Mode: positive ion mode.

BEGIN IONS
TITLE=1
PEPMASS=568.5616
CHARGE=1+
311.292 100 C20H39O2+
312.324 91 C20H42NO+
284.293 70 C18H38NO+
283.261 62 C18H35O2+
88.073 32
284.261 22
57.069 21 C4H9+
313.326 21
285.294 17
102.093 16
256.263 13 C16H34NO+
71.084 11 C5H11+
302.306 9 C18H40NO2+
56.049 8
105.068 8 C8H9+
73.031 7
303.314 7
85.099 7
314.327 7
69.072 6
131.084 6 C10H11+
58.063 6
330.338 5 C20H44NO2+
568.564 5 precursor
300.281 5
149.128 5
55.053 5 C4H7+
89.078 5
87.044 4 C4H7O2+
111.080 4 C7H11O+
END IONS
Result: Ion formula C36H74NO3+; adduct and structure open. Retention time: 3.6 min.

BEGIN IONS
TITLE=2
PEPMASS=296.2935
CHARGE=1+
57.070 100 C4H9+
71.085 41 C5H11+
67.056 12
85.102 12 C6H13+
83.086 12 C6H11+
55.053 10 C4H7+
81.069 9 C6H9+
69.069 5 C5H9+
58.074 5
95.083 5
END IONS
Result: Ion formula C19H38NO+; adduct and structure open. Retention time: 2.4 min.

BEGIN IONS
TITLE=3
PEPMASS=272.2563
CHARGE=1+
56.050 100 C3H6N+
55.053 84 C4H7+
60.043 73 C2H6NO+
71.085 41 C5H11+
86.058 33 C4H8NO+ (C12H26O lost)
70.063 32 C4H8N+
57.070 30 C4H9+
58.063 30
69.074 29
67.054 28 C5H7+
81.067 24
58.074 24
83.083 16
105.070 16 C8H9+ (C8H25NO2 lost)
72.080 14 C4H10N+
71.071 13
100.073 13
55.017 12 C3H3O+
95.086 10 C7H11+ (C9H23NO2 lost)
121.096 8
91.055 8 C7H7+ (C9H27NO2 lost)
79.052 7
245.101 6
97.062 5
72.089 5
55.997 4
END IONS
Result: Ion formula C16H34NO2+; adduct and structure open. Retention time: 2.2 min.
Chance of each structure for C16H33NO2 [M+H]+: delmopinol, CCCC(CCC)CCCC1COCCN1CCO 10%; something else 90%

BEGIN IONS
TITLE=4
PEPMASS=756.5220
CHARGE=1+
756.528 100 precursor
689.461 5 C40H65O9+ (CH9NO2 lost)
671.443 3 C40H63O8+ (CH11NO3 lost)
690.457 1 C39H64NO9+ (C2H10O2 lost)
95.044 1
461.316 1
125.093 1
167.101 1
447.320 1
185.112 1
449.313 1
429.301 1
263.159 1
653.437 1 C40H61O7+ (CH13NO4 lost)
END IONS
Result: Ion formula C41H74NO11+; adduct and structure open. Retention time: 3.1 min.

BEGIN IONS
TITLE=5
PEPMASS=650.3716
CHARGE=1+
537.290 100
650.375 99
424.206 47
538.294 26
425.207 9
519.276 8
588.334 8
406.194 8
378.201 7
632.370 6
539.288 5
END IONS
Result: Ion C30H53N5NaO9+, likely [M+Na]+ of C30H53N5O9; structure open. Retention time: 2.1 min.

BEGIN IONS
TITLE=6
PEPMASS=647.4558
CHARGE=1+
647.459 100 precursor
57.070 69 C4H9+
347.176 44
441.292 38
147.116 32 C11H15+
291.115 27
348.180 16
385.226 15
442.291 14
591.391 10 C38H56O3P+ (C4H8 lost)
133.098 9
235.050 9 C12H12O3P+
189.162 7 C14H21+
161.133 6 C12H17+
92.056 5
349.181 5
95.048 5
292.121 4
386.225 4
592.405 4
345.155 4
423.202 4
423.220 4
479.272 4 C30H40O3P+ (C12H24 lost)
119.085 3 C9H11+
329.172 3
393.250 3
403.231 3
91.053 3 C7H7+
END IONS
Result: Ion C42H64O3P+, likely [M+H]+ of C42H63O3P; structure open. Likely class: Benzene and substituted derivatives. Retention time: 3.2 min.
Chance of each structure for C42H63O3P [M+H]+: Irgafos 168, CC(C)(C)c1ccc(OP(Oc2ccc(C(C)(C)C)cc2C(C)(C)C)Oc2ccc(C(C)(C)C)cc2C(C)(C)C)c(C(C)(C)C)c1 30%; tris(3,5-ditert-butylphenyl) phosphite, CC(C)(C)c1cc(OP(Oc2cc(C(C)(C)C)cc(C(C)(C)C)c2)Oc2cc(C(C)(C)C)cc(C(C)(C)C)c2)cc(C(C)(C)C)c1 7%; something else 63%

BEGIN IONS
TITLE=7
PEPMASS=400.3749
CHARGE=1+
87.045 100 C4H7O2+
88.076 37 C4H10NO+
70.065 23 C4H8N+
57.070 19 C4H9+
102.093 13
88.052 11
71.084 9 C5H11+
340.358 5 C22H46NO+ (C2H4O2 lost)
85.101 5 C6H13+
87.097 4
END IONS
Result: Ion formula C24H50NO3+; adduct and structure open. Retention time: 3.1 min.
Chance of each structure for C24H49NO3 [M+H]+: 2-[2-hydroxyethyl(octadecyl)amino]ethyl acetate, CCCCCCCCCCCCCCCCCCN(CCO)CCOC(C)=O 45%; something else 55%

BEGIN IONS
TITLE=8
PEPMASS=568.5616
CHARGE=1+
568.566 100 precursor
284.295 12 C18H38NO+
311.294 12 C20H39O2+
283.261 7 C18H35O2+
312.325 3 C20H42NO+
313.333 3
302.310 3
287.094 3
432.339 2
157.116 1
395.390 1 C26H51O2+ (C10H23NO lost)
211.093 1
401.223 1
339.336 1
283.179 1
284.262 1
312.292 1
524.111 1
302.330 1
END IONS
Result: Ion formula C36H74NO3+; adduct and structure open. Retention time: 3.3 min.

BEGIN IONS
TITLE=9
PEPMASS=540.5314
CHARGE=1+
256.264 100 C16H34NO+
284.294 82 C18H38NO+
311.294 79 C20H39O2+
283.260 57 C18H35O2+
57.070 44 C4H9+
312.294 35
71.084 35 C5H11+
102.093 30
70.067 27
88.076 27 C4H10NO+
257.267 21
285.299 20
85.102 16 C6H13+
67.054 12 C5H7+
540.523 9
89.077 8
286.267 7
274.267 6
272.256 6 C16H34NO2+
95.086 6 C7H11+
240.261 6
258.273 5
285.265 5
84.090 5
58.071 5
200.166 5
313.297 5
127.150 4
106.087 4 C4H12NO2+
292.130 4
END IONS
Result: Ion formula C34H70NO3+; adduct and structure open. Retention time: 3.7 min.

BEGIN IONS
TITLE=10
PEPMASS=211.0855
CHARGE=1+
169.076 100 C11H9N2+ (C2H2O lost)
140.048 44 C10H6N+ (C3H5NO lost)
115.054 43 C9H7+ (C4H4N2O lost)
166.066 32 C12H8N+ (CH3NO lost)
193.074 30 C13H9N2+ (H2O lost)
170.080 28
167.061 23 C11H7N2+ (C2H4O lost)
168.066 22
116.056 17
139.052 17 C11H7+ (C2H4N2O lost)
192.066 15
142.061 9
141.059 8
194.083 7
77.034 7
165.058 7
138.044 6
117.064 6
195.077 6
178.083 6
191.057 5
143.064 4
END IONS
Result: Ion C13H11N2O+, likely [M+H]+ of C13H10N2O; structure open. Retention time: 1.9 min.

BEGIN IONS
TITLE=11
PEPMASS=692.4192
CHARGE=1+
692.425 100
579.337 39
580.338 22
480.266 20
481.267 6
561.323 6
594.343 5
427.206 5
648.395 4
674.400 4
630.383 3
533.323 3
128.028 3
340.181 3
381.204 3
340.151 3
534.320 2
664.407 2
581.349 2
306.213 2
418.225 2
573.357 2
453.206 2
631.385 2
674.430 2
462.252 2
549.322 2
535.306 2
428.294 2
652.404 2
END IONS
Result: Ion C33H59N5NaO9+, likely [M+Na]+ of C33H59N5O9; structure open. Retention time: 2.4 min.
Chance of each structure for C33H59N5O9 [M+Na]+: Stephensiolide I, CCCCCCCCCCCC(=O)NC1C(=O)NC(CO)C(=O)NC(CO)C(=O)NC(C(C)C)C(=O)NC(C(C)CC)C(=O)OC1C 41%; something else 59%

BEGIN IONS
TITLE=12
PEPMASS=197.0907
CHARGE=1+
197.090 100 precursor
141.066 65 C6H9N2O2+ (C3H4O lost)
86.059 42 C4H8NO+ (C5H5NO2 lost)
84.044 39 C4H6NO+ (C5H7NO2 lost)
68.049 15 C4H6N+ (C5H7NO3 lost)
58.064 13 C3H8N+ (C6H5NO3 lost)
169.098 11 C8H13N2O2+ (CO lost)
142.069 10
113.069 9
132.051 6
151.084 6
87.044 5 C4H7O2+ (C5H6N2O lost)
125.070 5 C6H9N2O+ (C3H4O2 lost)
169.054 4
60.043 4 C2H6NO+ (C7H7NO2 lost)
136.075 4 C8H10NO+ (CH3NO2 lost)
114.049 4
124.039 4 C6H6NO2+ (C3H7NO lost)
142.102 4
83.055 4
110.090 4
97.975 3
184.059 3
88.039 3 C3H6NO2+ (C6H7NO lost)
117.065 3 C4H9N2O2+ (C5H4O lost)
168.043 3
100.076 3 C5H10NO+ (C4H3NO2 lost)
145.077 3
105.015 3
102.006 3
140.031 3
110.971 3
END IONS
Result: Ion formula C9H13N2O3+; adduct and structure open. Retention time: 0.4 min.
Chance of each structure: CC=C1NC(=O)C2CC(O)CN2C1=O as [M+H]+ (in silico) 11%; O=C1NC(CCO)C(=O)N2CC(O)CC12 as [M+H-H2O]+ 5%; something else 84%

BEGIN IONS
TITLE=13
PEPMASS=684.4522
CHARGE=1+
419.248 100 C18H35N4O7+
684.451 49 precursor
86.097 47 C5H12N+
288.152 46
422.266 38 C22H36N3O5+
553.361 38
332.215 34 C15H30N3O5+
270.144 33 C12H20N3O4+
535.354 33
245.180 31
666.444 27 C34H60N5O8+ (H2O lost)
420.252 25
404.249 23 C17H34N5O6+
421.248 22
266.212 20 C16H28NO2+
314.204 19
440.268 19 C17H38N5O8+
353.242 16 C19H33N2O4+
404.269 14
173.129 13 C8H17N2O2+
256.124 13 C6H18N5O6+
202.119 13 C8H16N3O3+
554.355 13
383.230 12
335.229 12
405.256 12 C19H37N2O7+
571.370 11
441.268 11 C21H37N4O6+
648.428 11 C34H58N5O7+ (2 H2O lost)
458.278 11
85.063 11
315.207 10
459.278 10 C21H39N4O7+
667.437 10
572.372 10
201.119 9
END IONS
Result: Ion C34H62N5O9+, likely [M+H]+ of C34H61N5O9; structure open. Retention time: 2.5 min.
Chance of each structure for C34H61N5O9 [M+H]+: Stephensiolide K, CCCCCCCCCCCC(=O)NC1C(=O)NC(CO)C(=O)NC(CO)C(=O)NC(C(C)CC)C(=O)NC(C(C)CC)C(=O)OC1C 12%; something else 88%

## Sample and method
Organism: Antarctic bacteria
Acquired on: Agilent QTOF
Preparation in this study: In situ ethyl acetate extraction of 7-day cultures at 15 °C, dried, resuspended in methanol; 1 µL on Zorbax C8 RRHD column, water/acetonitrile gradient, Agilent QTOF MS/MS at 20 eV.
Treatment: sodium nitroprusside (SNP)
Medium: YEME
Study: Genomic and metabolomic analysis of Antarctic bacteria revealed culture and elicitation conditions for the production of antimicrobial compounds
